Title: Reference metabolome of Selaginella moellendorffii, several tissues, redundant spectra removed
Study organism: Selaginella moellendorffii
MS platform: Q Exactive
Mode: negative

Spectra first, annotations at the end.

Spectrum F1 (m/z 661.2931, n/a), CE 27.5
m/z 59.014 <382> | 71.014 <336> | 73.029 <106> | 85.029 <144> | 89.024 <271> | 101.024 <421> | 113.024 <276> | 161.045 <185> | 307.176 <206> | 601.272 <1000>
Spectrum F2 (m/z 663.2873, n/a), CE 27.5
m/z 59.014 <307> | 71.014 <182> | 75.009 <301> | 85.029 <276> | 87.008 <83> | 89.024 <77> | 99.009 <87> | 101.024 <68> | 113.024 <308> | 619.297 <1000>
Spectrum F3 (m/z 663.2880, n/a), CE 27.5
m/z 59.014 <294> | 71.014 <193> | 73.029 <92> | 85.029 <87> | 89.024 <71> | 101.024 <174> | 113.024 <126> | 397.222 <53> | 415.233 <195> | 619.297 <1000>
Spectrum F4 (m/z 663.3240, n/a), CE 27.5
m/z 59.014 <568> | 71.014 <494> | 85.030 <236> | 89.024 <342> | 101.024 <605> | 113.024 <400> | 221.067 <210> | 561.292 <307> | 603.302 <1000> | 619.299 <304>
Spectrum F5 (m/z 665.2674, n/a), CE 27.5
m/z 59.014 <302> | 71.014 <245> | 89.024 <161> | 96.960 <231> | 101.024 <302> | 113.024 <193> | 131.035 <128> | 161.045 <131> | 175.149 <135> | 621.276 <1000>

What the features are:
F1 (661.2931): Best ion formula, uncertain: C27H49O18-.
Peak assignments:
59.014 C2H3O2-
71.014 C3H3O2-
73.029 C3H5O2-
85.029 C4H5O2-
89.024 C3H5O3-
101.024 C4H5O3-
113.024 C5H5O3-
161.045 C6H9O5-
307.176 C14H27O7-
601.272 C25H45O16- (C2H4O2 lost)
F2 (663.2873): Ion formula C30H47O16-; adduct and structure open.
Peak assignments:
59.014 C2H3O2-
71.014 C3H3O2-
75.009 C2H3O3-
85.029 C4H5O2-
87.008 C3H3O3-
89.024 C3H5O3-
99.009 C4H3O3-
101.024 C4H5O3-
113.024 C5H5O3-
619.297 C29H47O14- (CO2 lost)
F3 (663.2880): Ion C30H47O16-, likely [M-H]- of C30H48O16; structure open.
Peak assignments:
59.014 C2H3O2-
71.014 C3H3O2-
73.029 C3H5O2-
85.029 C4H5O2-
89.024 C3H5O3-
101.024 C4H5O3-
113.024 C5H5O3-
415.233 C21H35O8-
619.297 C29H47O14- (CO2 lost)
F4 (663.3240): Best ion formula, uncertain: C31H51O15-.
Peak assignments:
59.014 C2H3O2-
71.014 C3H3O2-
85.030 C4H5O2-
89.024 C3H5O3-
101.024 C4H5O3-
113.024 C5H5O3-
221.067 C8H13O7-
561.292 C27H45O12- (C4H6O3 lost)
603.302 C29H47O13- (C2H4O2 lost)
619.299 C29H47O14- (C2H4O lost)
F5 (665.2674): Ion formula C29H45O17-; adduct and structure open.
Peak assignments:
59.014 C2H3O2-
71.014 C3H3O2-
89.024 C3H5O3-
101.024 C4H5O3-
113.024 C5H5O3-
131.035 C5H7O4-
161.045 C6H9O5-
175.149 C13H19-
621.276 C28H45O15- (CO2 lost)
